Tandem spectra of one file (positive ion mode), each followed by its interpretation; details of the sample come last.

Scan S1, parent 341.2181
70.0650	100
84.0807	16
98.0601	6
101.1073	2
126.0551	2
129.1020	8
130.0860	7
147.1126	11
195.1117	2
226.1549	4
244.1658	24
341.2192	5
[M+H]+, C16H28N4O4, NCCCCC(NC(=O)C1CCCN1C(=O)C1CCCN1)C(=O)O, prolylprolyllysine [level 2]. Observed at 721 s. CE 50.
Peak formulas, by exact mass: m/z 341.2192 precursor | m/z 244.1658 C11H22N3O3+ (C5H7NO lost) | m/z 226.1549 C11H20N3O2+ (C5H9NO2 lost) | m/z 195.1117 C10H15N2O2+ (C6H14N2O2 lost) | m/z 147.1126 C6H15N2O2+ (C10H14N2O2 lost) | m/z 130.0860 C6H12NO2+ | m/z 129.1020 C6H13N2O+ | m/z 126.0551 C6H8NO2+ | m/z 101.1073 C5H13N2+ | m/z 98.0601 C5H8NO+ | m/z 84.0807 C5H10N+ | m/z 70.0650 C4H8N+ pyrrolinium (proline/pyrrolidine immonium)

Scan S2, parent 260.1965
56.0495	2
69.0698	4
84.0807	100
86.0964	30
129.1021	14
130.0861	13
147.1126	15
[M+H]+, C12H25N3O3, CC(C)CC(NC(=O)C(N)CCCCN)C(=O)O, H-Lys-Leu-OH [level 2] Alternative with the same formula: isoleucyl-lysine (CCC(C)C(N)C(=O)NC(CCCCN)C(=O)O). Observed at 722 s. CE 50.
Peak formulas, by exact mass: m/z 147.1126 C6H15N2O2+ (C6H11NO lost) | m/z 130.0861 C6H12NO2+ (C6H14N2O lost) | m/z 129.1021 C6H13N2O+ (C6H13NO2 lost) | m/z 86.0964 C5H12N+ (C7H14N2O3 lost) | m/z 84.0807 C5H10N+ (C7H16N2O3 lost) | m/z 56.0495 C3H6N+

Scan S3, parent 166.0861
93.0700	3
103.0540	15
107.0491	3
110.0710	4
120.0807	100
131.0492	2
[M+H]+ of Phenylalanine (C9H11NO2); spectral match. NC(Cc1ccccc1)C(=O)O. Observed at 719 s. CE 50.
Peak formulas, by exact mass: m/z 131.0492 C9H7O+ (H2O + NH3 lost) | m/z 120.0807 C8H10N+ (CH2O2 lost) | m/z 107.0491 C7H7O+ (C2H5NO lost) | m/z 103.0540 C8H7+ (CH5NO2 lost) | m/z 93.0700 C7H9+ (C2H3NO2 lost)

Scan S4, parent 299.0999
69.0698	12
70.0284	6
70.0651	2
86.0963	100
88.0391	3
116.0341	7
Likely formula C9H19N2O7P ([M+H]+, ion C9H20N2O7P+). Observed at 720 s. CE 50.
Ranked candidates for C9H19N2O7P [M+H]+: CCC(C)C(N)C(=O)NC(COP(=O)(O)O)C(=O)O (in silico) (19%) | CC(C)CC(N)C(=O)NC(COP(=O)(O)O)C(=O)O (in silico) (4%) | none of these (77%)
Peak formulas, by exact mass: m/z 116.0341 C4H6NO3+ (C5H14NO4P lost) | m/z 86.0963 C5H12N+ | m/z 70.0284 C3H4NO+ | m/z 69.0698 C5H9+

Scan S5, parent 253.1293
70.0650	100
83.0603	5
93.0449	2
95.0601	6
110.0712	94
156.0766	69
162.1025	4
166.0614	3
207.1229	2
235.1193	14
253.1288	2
The ion is C11H17N4O3+. Observed at 720 s. CE 50.
Peak formulas, by exact mass: m/z 253.1288 precursor | m/z 235.1193 C11H15N4O2+ (H2O lost) | m/z 156.0766 C6H10N3O2+ (C5H7NO lost) | m/z 110.0712 C5H8N3+ (C6H9NO3 lost) | m/z 95.0601 C5H7N2+ (C6H10N2O3 lost) | m/z 83.0603 C4H7N2+ (C7H10N2O3 lost) | m/z 70.0650 C4H8N+ (C7H9N3O3 lost)

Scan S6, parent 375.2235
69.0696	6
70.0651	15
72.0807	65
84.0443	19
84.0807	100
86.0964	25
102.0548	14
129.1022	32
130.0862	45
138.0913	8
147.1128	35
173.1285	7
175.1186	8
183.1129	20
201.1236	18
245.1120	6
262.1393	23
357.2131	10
Likely formula C16H30N4O6 ([M+H]+, ion C16H31N4O6+). Class: Polypeptides. Observed at 719 s. CE 50.
Ranked candidates for C16H30N4O6 [M+H]+: glutamylvalyllysine, CC(C)C(NC(=O)C(N)CCC(=O)O)C(=O)NC(CCCCN)C(=O)O (53%) | none of these (47%)
Peak formulas, by exact mass: m/z 357.2131 C16H29N4O5+ (H2O lost) | m/z 262.1393 C10H20N3O5+ (C6H11NO lost) | m/z 201.1236 C9H17N2O3+ (C7H14N2O3 lost) | m/z 183.1129 C9H15N2O2+ (C7H16N2O4 lost) | m/z 175.1186 C6H15N4O2+ | m/z 173.1285 C8H17N2O2+ | m/z 147.1128 C6H15N2O2+ | m/z 138.0913 C8H12NO+ | m/z 130.0862 C6H12NO2+ | m/z 129.1022 C6H13N2O+ | m/z 102.0548 C4H8NO2+ | m/z 86.0964 C5H12N+ | m/z 84.0807 C5H10N+ | m/z 84.0443 C4H6NO+ | m/z 72.0807 C4H10N+ | m/z 70.0651 C4H8N+ | m/z 69.0696 C5H9+

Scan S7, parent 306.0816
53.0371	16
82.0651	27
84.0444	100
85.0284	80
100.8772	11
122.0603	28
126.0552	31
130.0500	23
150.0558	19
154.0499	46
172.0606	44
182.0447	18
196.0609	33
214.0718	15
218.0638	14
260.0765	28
Likely formula C11H15NO9 ([M+H]+, ion C11H16NO9+). Observed at 719 s. CE 50.
Peak formulas, by exact mass: m/z 260.0765 C10H14NO7+ (CH2O2 lost) | m/z 196.0609 C9H10NO4+ (C2H6O5 lost) | m/z 182.0447 C8H8NO4+ (C3H8O5 lost) | m/z 172.0606 C7H10NO4+ (C4H6O5 lost) | m/z 154.0499 C7H8NO3+ (C4H8O6 lost) | m/z 130.0500 C5H8NO3+ (C6H8O6 lost) | m/z 126.0552 C6H8NO2+ (C5H8O7 lost) | m/z 122.0603 C7H8NO+ (C4H8O8 lost) | m/z 85.0284 C4H5O2+ | m/z 84.0444 C4H6NO+ | m/z 82.0651 C5H8N+

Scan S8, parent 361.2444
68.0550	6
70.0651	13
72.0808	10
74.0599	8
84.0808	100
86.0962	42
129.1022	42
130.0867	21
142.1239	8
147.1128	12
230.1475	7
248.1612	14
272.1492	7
Likely formula C16H32N4O5 ([M+H]+, ion C16H33N4O5+). Class: Polypeptides. Observed at 719 s. CE 50.
Ranked candidates for C16H32N4O5 [M+H]+: isoleucylthreonyllysine, CCC(C)C(N)C(=O)NC(C(=O)NC(CCCCN)C(=O)O)C(C)O (47%) | leucylthreonyllysine, CC(C)CC(N)C(=O)NC(C(=O)NC(CCCCN)C(=O)O)C(C)O (5%) | none of these (48%)
Peak formulas, by exact mass: m/z 272.1492 C13H22NO5+ (C3H11N3 lost) | m/z 147.1128 C6H15N2O2+ | m/z 130.0867 C6H12NO2+ | m/z 129.1022 C6H13N2O+ | m/z 86.0962 C5H12N+ | m/z 84.0808 C5H10N+ | m/z 74.0599 C3H8NO+ | m/z 72.0808 C4H10N+ | m/z 70.0651 C4H8N+

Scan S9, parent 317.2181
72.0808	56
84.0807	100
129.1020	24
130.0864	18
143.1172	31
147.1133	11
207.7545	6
Likely formula C14H28N4O4 ([M+H]+, ion C14H29N4O4+). Observed at 721 s. CE 50.
Ranked candidates for C14H28N4O4 [M+H]+: alanylvalyllysine, CC(N)C(=O)NC(C(=O)NC(CCCCN)C(=O)O)C(C)C (15%) | none of these (85%)
Peak formulas, by exact mass: m/z 147.1133 C6H15N2O2+ (C8H14N2O2 lost) | m/z 143.1172 C7H15N2O+ (C7H14N2O3 lost) | m/z 130.0864 C6H12NO2+ (C8H17N3O2 lost) | m/z 129.1020 C6H13N2O+ (C8H16N2O3 lost) | m/z 84.0807 C5H10N+ | m/z 72.0808 C4H10N+

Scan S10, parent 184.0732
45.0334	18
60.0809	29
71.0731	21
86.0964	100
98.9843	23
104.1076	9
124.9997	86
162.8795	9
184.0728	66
The ion is C5H15NO4P+. Observed at 719 s. CE 50.
Peak formulas, by exact mass: m/z 184.0728 precursor | m/z 124.9997 C2H6O4P+ (C3H9N lost) | m/z 104.1076 C5H14NO+ (HPO3 lost) | m/z 98.9843 H4O4P+ (C5H11N lost) | m/z 86.0964 C5H12N+ (H3PO4 lost) | m/z 60.0809 C3H10N+ (C2H5O4P lost) | m/z 45.0334 C2H5O+ (C3H10NO3P lost)

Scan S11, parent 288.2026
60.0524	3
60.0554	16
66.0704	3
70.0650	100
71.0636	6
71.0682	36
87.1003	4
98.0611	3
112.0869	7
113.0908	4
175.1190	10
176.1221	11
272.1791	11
Likely formula C12H25N5O3 ([M+H]+, ion C12H26N5O3+). Observed at 722 s. CE 50.
Peak formulas, by exact mass: m/z 175.1190 C6H15N4O2+ (C6H11NO lost) | m/z 112.0869 C5H10N3+ (C7H16N2O3 lost) | m/z 70.0650 C4H8N+

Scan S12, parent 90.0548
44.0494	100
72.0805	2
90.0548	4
The ion is C3H8NO2+. Observed at 720 s. CE 50.
Peak formulas, by exact mass: m/z 90.0548 precursor | m/z 44.0494 C2H6N+ (CH2O2 lost)

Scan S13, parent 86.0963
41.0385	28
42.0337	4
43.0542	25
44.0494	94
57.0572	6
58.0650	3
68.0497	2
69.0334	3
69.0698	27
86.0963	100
The ion is C5H12N+. Observed at 722 s. CE 50.
Peak formulas, by exact mass: m/z 86.0963 precursor | m/z 69.0698 C5H9+ (NH3 lost) | m/z 44.0494 C2H6N+ (C3H6 lost) | m/z 43.0542 C3H7+ (C2H5N lost) | m/z 41.0385 C3H5+ (C2H7N lost)

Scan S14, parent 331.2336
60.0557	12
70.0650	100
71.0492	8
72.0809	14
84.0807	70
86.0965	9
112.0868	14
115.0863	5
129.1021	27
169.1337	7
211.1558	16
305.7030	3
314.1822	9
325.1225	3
Likely formula C15H30N4O4 ([M+H]+, ion C15H31N4O4+). Observed at 722 s. CE 50.
Peak formulas, by exact mass: m/z 211.1558 C10H19N4O+ (C5H12O3 lost) | m/z 169.1337 C9H17N2O+ (C6H14N2O3 lost) | m/z 129.1021 C6H13N2O+ | m/z 115.0863 C5H11N2O+ | m/z 112.0868 C5H10N3+ | m/z 86.0965 C5H12N+ | m/z 84.0807 C5H10N+ | m/z 72.0809 C4H10N+ | m/z 71.0492 C4H7O+ | m/z 70.0650 C4H8N+

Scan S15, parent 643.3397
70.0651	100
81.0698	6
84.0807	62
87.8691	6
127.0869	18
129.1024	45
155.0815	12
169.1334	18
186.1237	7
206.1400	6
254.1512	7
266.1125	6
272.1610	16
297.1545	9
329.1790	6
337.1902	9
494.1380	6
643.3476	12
Likely formula C27H46N8O10 ([M+H]+, ion C27H47N8O10+). Observed at 720 s. CE 50.
Peak formulas, by exact mass: m/z 643.3476 precursor | m/z 337.1902 C21H25N2O2+ | m/z 266.1125 C12H16N3O4+ | m/z 206.1400 C10H16N5+ | m/z 186.1237 C8H16N3O2+ | m/z 169.1334 C9H17N2O+ | m/z 155.0815 C7H11N2O2+ | m/z 129.1024 C6H13N2O+ | m/z 127.0869 C6H11N2O+ | m/z 84.0807 C5H10N+ | m/z 81.0698 C6H9+ | m/z 70.0651 C4H8N+

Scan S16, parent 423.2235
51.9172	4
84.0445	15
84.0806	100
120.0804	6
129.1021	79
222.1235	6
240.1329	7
Likely formula C20H30N4O6 ([M+H]+, ion C20H31N4O6+). Observed at 722 s. CE 50.
Ranked candidates for C20H30N4O6 [M+H]+: Glu-Lys-Phe, NCCCCC(NC(=O)C(N)CCC(=O)O)C(=O)NC(Cc1ccccc1)C(=O)O (45%) | Lys-Glu-Phe, NCCCCC(N)C(=O)NC(CCC(=O)O)C(=O)NC(Cc1ccccc1)C(=O)O (4%) | none of these (51%)
Peak formulas, by exact mass: m/z 222.1235 C11H16N3O2+ | m/z 129.1021 C6H13N2O+ | m/z 120.0804 C8H10N+ | m/z 84.0806 C5H10N+ | m/z 84.0445 C4H6NO+

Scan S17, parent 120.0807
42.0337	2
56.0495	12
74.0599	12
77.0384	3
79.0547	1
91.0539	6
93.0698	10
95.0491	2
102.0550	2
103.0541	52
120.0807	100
The ion is C8H10N+. Possibly formed in the source. Observed at 721 s. CE 50.
Peak formulas, by exact mass: m/z 120.0807 precursor | m/z 103.0541 C8H7+ (NH3 lost) | m/z 93.0698 C7H9+ (HCN lost) | m/z 91.0539 C7H7+ (CH3N lost) | m/z 77.0384 C6H5+ (C2H5N lost) | m/z 56.0495 C3H6N+ (C5H4 lost) | m/z 42.0337 C2H4N+ (C6H6 lost)

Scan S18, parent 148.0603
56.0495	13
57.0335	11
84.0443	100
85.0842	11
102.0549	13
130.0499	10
The ion is C5H10NO4+. Possibly formed in the source. Observed at 720 s. CE 50.
Peak formulas, by exact mass: m/z 130.0499 C5H8NO3+ (H2O lost) | m/z 102.0549 C4H8NO2+ (CH2O2 lost) | m/z 84.0443 C4H6NO+ (CH2O2 + H2O lost) | m/z 57.0335 C3H5O+ (C2H5NO3 lost) | m/z 56.0495 C3H6N+ (C2H4O4 lost)

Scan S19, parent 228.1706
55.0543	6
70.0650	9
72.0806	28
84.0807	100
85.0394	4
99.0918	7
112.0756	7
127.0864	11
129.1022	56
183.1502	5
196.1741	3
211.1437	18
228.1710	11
The ion is C11H22N3O2+. Observed at 721 s. CE 50.
Peak formulas, by exact mass: m/z 228.1710 precursor | m/z 211.1437 C11H19N2O2+ (NH3 lost) | m/z 129.1022 C6H13N2O+ (C5H9NO lost) | m/z 127.0864 C6H11N2O+ (C5H11NO lost) | m/z 112.0756 C6H10NO+ (C5H12N2O lost) | m/z 99.0918 C5H11N2+ (C6H11NO2 lost) | m/z 85.0394 C3H5N2O+ (C8H17NO lost) | m/z 84.0807 C5H10N+ (C6H12N2O2 lost) | m/z 72.0806 C4H10N+ (C7H12N2O2 lost) | m/z 70.0650 C4H8N+ (C7H14N2O2 lost) | m/z 55.0543 C4H7+ (C7H15N3O2 lost)

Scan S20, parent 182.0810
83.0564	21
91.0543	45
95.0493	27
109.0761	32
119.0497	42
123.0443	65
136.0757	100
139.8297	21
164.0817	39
C9H11NO3, seen as [M+H]+; assigned to Tyrosine, NC(Cc1ccc(O)cc1)C(=O)O. Observed at 722 s. CE 50.
Ranked candidates for C9H11NO3 [M+H]+: Tyrosine, NC(Cc1ccc(O)cc1)C(=O)O (91%) | none of these (9%)
Peak formulas, by exact mass: m/z 136.0757 C8H10NO+ tyrosine immonium | m/z 123.0443 C7H7O2+ (C2H5NO lost) | m/z 119.0497 C8H7O+ (CH5NO2 lost) | m/z 95.0493 C6H7O+ (C3H5NO2 lost) | m/z 91.0543 C7H7+ benzyl/tropylium

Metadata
Organism: Escherichia coli
Mass spectrometer: Thermo Orbitrap Exploris 240
Strain: clinical isolate
Material: culture supernatant
Time: 2 h
Treatment: untreated growth control
Title: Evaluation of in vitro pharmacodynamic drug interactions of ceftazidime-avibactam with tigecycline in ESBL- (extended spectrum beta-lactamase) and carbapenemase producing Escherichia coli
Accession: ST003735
